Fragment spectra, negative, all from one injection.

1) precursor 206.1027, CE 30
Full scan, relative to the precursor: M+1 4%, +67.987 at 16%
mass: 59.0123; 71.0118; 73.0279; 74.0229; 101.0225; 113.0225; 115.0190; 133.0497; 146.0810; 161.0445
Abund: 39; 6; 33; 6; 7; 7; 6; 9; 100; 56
label: C2H3O2-; C3H3O2-; C3H5O2-; C2H4NO2-; C4H5O3-; C5H5O3- (C3H11NO2 lost); -; C5H9O4- (C3H7NO lost); C6H12NO3- (C2H4O2 lost); C6H9O5- (C2H7N lost)
Call: Composition C8H16NO5-; not identified further. It comes off at 1.5 min.

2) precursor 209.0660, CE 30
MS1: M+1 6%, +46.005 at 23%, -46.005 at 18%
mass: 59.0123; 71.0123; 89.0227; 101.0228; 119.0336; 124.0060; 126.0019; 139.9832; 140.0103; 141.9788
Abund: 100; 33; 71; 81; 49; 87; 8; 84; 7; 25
label: C2H3O2-; C3H3O2-; C3H5O3-; C4H5O3-; C4H7O4- (C3H6O3 lost); -; -; -; -; -
Call: Composition C7H13O7-; not identified further. It comes off at 1.5 min.

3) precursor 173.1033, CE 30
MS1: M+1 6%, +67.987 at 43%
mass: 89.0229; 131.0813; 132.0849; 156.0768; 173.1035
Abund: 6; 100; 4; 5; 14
label: -; C5H11N2O2- (CH2N2 lost); -; C6H10N3O2- (NH3 lost); C6H13N4O2- precursor
Call: Composition C6H13N4O2-; not identified further. Class: Carboxylic acids and derivatives. It comes off at 1.6 min.

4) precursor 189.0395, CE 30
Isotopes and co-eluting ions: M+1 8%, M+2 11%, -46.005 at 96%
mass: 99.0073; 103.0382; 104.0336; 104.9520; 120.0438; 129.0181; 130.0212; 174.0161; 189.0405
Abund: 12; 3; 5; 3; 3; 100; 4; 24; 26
label: C4H3O3- (C3H6O3 lost); -; -; -; -; C5H5O4- (C2H4O2 lost); -; -; C7H9O6- precursor
Call: Composition C7H9O6-; not identified further. It comes off at 1.6 min.

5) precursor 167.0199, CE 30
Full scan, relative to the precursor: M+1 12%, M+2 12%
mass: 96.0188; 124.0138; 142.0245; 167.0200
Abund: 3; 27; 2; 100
label: C3H2N3O- (C2HNO2 lost); C4H2N3O2- (HNCO lost); -; C5H3N4O3- precursor
Call: Level 2: Uric acid | C5H4N4O3 | [M-H]- | O=c1[nH]c(=O)c2[nH]c(=O)[nH]c2[nH]1 Regioisomers cannot be ruled out by MS2. (Imidazopyrimidines). It comes off at 1.6 min.

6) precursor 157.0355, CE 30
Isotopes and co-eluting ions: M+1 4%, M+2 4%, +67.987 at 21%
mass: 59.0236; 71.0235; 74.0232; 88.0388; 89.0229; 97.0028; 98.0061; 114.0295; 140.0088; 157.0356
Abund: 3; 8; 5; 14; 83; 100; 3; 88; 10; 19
label: -; C2H3N2O- (C2H2N2O2 lost); -; -; -; C3HN2O2- (CH4N2O lost); -; C3H4N3O2- (HNCO lost); C4H2N3O3- (NH3 lost); C4H5N4O3- precursor
Call: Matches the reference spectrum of Allantoin. Formula C4H6N4O3, ion [M-H]-, structure NC(=O)NC1NC(=O)NC1=O. No standard was run, so an isomer is possible. (Organoheterocyclic compounds > Azoles). It comes off at 1.6 min.

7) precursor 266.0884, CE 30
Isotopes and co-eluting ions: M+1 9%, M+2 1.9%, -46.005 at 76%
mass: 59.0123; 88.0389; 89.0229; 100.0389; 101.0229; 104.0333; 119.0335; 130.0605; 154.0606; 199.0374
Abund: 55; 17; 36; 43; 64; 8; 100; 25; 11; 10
label: C2H3O2-; -; C3H5O3-; C4H6NO2-; C4H5O3-; -; C4H7O4-; -; -; -
Call: Level 2: N-acetylglucosamine | C8H15NO6 | [M+HCOO]- | CC(=O)NC1C(O)OC(CO)C(O)C1O Alternative with the same formula: N-Acetyl-D-Mannosamine (CC(=O)NC(C=O)C(O)C(O)C(O)CO). Belongs to Organooxygen compounds. It comes off at 1.6 min.

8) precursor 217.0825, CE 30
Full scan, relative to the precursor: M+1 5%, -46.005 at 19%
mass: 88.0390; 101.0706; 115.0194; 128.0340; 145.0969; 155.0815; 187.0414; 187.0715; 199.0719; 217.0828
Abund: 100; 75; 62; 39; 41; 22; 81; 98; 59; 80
label: C3H6NO2-; C4H9N2O-; -; C5H6NO3- (C3H7NO2 lost); C6H13N2O2- (C2O3 lost); C7H11N2O2- (CH2O3 lost); -; C7H11N2O4- (CH2O lost); C8H11N2O4- (H2O lost); C8H13N2O5- precursor
Call: Composition C8H13N2O5-; not identified further. Class: Carboxylic acids and derivatives. It comes off at 1.6 min.

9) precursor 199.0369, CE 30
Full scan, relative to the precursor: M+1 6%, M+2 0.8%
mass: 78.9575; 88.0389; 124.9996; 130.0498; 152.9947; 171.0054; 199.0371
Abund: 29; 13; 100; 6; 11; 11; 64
label: O3P-; -; C2H6O4P- (C3H6O2 lost); -; C3H6O5P- (C2H6O lost); C3H8O6P- (C2H4 lost); C5H12O6P- precursor
Call: Composition C5H12O6P-; not identified further. It comes off at 1.7 min.

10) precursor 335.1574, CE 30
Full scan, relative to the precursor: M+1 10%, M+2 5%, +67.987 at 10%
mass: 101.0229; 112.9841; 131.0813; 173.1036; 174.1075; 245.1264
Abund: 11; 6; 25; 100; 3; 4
label: C4H5O3-; -; C5H11N2O2-; C6H13N4O2-; -; -
Call: Ion C12H23N4O7-, likely [M-H]- of C12H24N4O7; structure open. Class: Carboxylic acids and derivatives. It comes off at 1.7 min.
Ranked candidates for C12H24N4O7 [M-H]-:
NC(N)=NCCCC(NCC(=O)C(O)C(O)C(O)CO)C(=O)O: 0.09
NC(N)=NCCCC(N)C(=O)OCC(=O)C(O)C(O)C(O)CO: 0.09
N2-Fructopyranosylarginine, N=C(N)NCCCC(NCC1(O)OCC(O)C(O)C1O)C(=O)O: 0.03
none of these: 0.79

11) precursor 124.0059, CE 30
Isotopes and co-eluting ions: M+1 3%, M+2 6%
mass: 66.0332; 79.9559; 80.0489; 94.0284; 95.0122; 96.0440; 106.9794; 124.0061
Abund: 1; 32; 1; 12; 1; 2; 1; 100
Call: C2H7NO3S, seen as [M-H]-; assigned to Taurine, NCCS(=O)(=O)O. Class: Organic sulfonic acids and derivatives. It comes off at 1.7 min.
Ranked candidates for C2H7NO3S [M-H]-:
Taurine, NCCS(=O)(=O)O: 0.97
none of these: 0.03

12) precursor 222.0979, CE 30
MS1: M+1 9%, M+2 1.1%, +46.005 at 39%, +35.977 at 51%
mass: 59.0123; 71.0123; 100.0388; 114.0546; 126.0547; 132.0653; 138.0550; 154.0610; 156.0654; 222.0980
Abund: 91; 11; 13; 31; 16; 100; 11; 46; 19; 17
label: C2H3O2-; C3H3O2-; C4H6NO2-; C5H8NO2-; C6H8NO2- (C2H8O4 lost); C5H10NO3- (C3H6O3 lost); C7H8NO2- (CH8O4 lost); -; C7H10NO3- (CH6O3 lost); C8H16NO6- precursor
Call: Ion C8H16NO6-, likely [M-H]- of C8H17NO6; structure open. Class: Organooxygen compounds. It comes off at 1.7 min.
Ranked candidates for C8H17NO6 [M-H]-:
N-(1,3,4,5,6-pentahydroxyhexan-2-yl)acetamide, CC(=O)NC(CO)C(O)C(O)C(O)CO: 0.15
O=C(CNCCO)C(O)C(O)C(O)CO (in silico): 0.04
none of these: 0.81

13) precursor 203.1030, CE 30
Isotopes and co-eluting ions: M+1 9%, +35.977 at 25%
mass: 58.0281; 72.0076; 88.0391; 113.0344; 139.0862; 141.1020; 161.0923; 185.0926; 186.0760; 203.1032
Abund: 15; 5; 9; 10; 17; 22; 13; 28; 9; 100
label: C2H4NO-; C2H2NO2-; C3H6NO2-; C4H5N2O2- (C4H10O2 lost); C7H11N2O- (CH2O2 + H2O lost); C7H13N2O- (CH2O3 lost); C6H13N2O3- (C2H2O lost); C8H13N2O3- (H2O lost); C8H12NO4- (NH3 lost); C8H15N2O4- precursor
Call: Composition C8H15N2O4-; not identified further. Class: Carboxylic acids and derivatives. It comes off at 1.7 min.

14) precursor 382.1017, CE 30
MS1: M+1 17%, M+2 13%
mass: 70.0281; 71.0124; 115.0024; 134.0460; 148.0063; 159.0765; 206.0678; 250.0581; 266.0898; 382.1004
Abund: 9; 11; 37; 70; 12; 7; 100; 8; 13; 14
label: -; C3H3O2-; C4H3O4- (*C(CC(=O)O)C(=O)O); -; -; -; -; C9H8N5O4- (*n1cnc2c(NC(CC(=O)O)C(=O)O)ncnc21); C10H12N5O4- (*Nc1ncnc2c1ncn2C1OC(CO)C(O)C1O); C14H16N5O8- precursor
Call: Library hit: S-N6-succinyladenosine; C14H17N5O8; [M-H]-; O=C(O)CC(Nc1ncnc2c1ncn2C1OC(CO)C(O)C1O)C(=O)O. Class: Nucleosides, nucleotides, and analogues / Purine nucleosides. It comes off at 1.7 min.

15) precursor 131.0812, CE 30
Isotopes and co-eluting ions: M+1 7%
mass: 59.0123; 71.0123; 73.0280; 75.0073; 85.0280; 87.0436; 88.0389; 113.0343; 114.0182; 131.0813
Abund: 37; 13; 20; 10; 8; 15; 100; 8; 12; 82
label: C2H3O2- (C3H8N2 lost); C3H3O2- (C2H8N2 lost); C3H5O2- (C2H6N2 lost); -; C4H5O2- (CH6N2 lost); C4H7O2- (CH4N2 lost); C3H6NO2- (C2H5N lost); -; -; C5H11N2O2- precursor
Call: Ion C5H11N2O2-, likely [M-H]- of C5H12N2O2; structure open. Class: Carboxylic acids and derivatives. It comes off at 1.7 min.
Ranked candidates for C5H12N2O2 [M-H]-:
2-(1-aminoethylamino)propanoic acid, CC(N)NC(C)C(=O)O: 0.33
none of these: 0.67

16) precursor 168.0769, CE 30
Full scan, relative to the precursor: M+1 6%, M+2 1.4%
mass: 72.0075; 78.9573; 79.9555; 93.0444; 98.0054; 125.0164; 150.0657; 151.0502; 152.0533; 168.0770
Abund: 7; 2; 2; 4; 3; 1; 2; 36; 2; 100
label: C2H2NO2- (C5H8N2 lost); -; -; C5H5N2- (C2H5NO2 lost); -; -; C7H8N3O- (H2O lost); C7H7N2O2- (NH3 lost); -; C7H10N3O2- precursor
Call: Composition C7H10N3O2-; not identified further. Class: Carboxylic acids and derivatives. It comes off at 1.7 min.

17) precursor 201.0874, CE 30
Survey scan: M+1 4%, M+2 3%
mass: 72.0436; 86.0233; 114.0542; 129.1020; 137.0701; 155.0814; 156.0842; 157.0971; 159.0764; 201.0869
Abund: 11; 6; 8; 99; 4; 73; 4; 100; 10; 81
label: C3H6NO-; C3H4NO2-; C5H8NO2- (C3H5NO2 lost); C6H13N2O- (C2O3 lost); C7H9N2O- (CH2O2 + H2O lost); C7H11N2O2- (CH2O2 lost); -; C7H13N2O2- (CO2 lost); C6H11N2O3- (C2H2O lost); C8H13N2O4- precursor
Call: Composition C8H13N2O4-; not identified further. It comes off at 1.7 min.

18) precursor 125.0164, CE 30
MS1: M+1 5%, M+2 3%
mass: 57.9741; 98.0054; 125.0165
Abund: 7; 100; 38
label: CNS- (C4H5N lost); C4H4NS- (HCN lost); C5H5N2S- precursor
Call: Composition C5H5N2S-; not identified further. It comes off at 1.7 min.

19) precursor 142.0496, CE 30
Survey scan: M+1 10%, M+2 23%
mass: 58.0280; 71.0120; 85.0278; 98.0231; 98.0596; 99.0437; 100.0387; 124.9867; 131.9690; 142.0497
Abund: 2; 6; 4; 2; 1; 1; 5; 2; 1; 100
label: C2H4NO- (C4H4O2 lost); C3H3O2- (C3H5NO lost); C4H5O2- (C2H3NO lost); C4H4NO2- (C2H4O lost); C5H8NO- (CO2 lost); C5H7O2- (HNCO lost); C4H6NO2- (C2H2O lost); -; -; C6H8NO3- precursor
Call: Composition C6H8NO3-; not identified further. It comes off at 1.7 min.

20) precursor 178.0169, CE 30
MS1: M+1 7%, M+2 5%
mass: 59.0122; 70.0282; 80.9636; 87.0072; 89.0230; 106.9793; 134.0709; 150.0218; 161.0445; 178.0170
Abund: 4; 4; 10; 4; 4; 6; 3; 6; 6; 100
label: C2H3O2-; C3H4NO-; HO3S- (C5H7NO lost); C3H3O3- (C2H5NOS lost); C3H5O3- (C2H3NOS lost); C2H3O3S- (C3H5NO lost); -; C4H8NO3S- (CO lost); -; C5H8NO4S- precursor
Call: Ion C5H8NO4S-, likely [M-H]- of C5H9NO4S; structure open. Class: Organic sulfonic acids and derivatives. It comes off at 1.8 min.
Ranked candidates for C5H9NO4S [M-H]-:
O=CC=CNCCS(=O)(=O)O (in silico): 0.07
2-(prop-2-enoylamino)ethanesulfonic acid, C=CC(=O)NCCS(=O)(=O)O: 0.05
1-(prop-2-enoylamino)ethanesulfonic acid, C=CC(=O)NC(C)S(=O)(=O)O: 0.05
C=CN(C=O)CCS(=O)(=O)O (in silico): 0.04
none of these: 0.79

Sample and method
Sample origin: Mus musculus
Instrument: Thermo Q Exactive Orbitrap
Treatment: unilateral ischemia-reperfusion (UIR)
Material: kidney
Strain: C57BL/6
Method: negative mode
Time: day 21 after surgery
Run details: surgery: UIR
Title: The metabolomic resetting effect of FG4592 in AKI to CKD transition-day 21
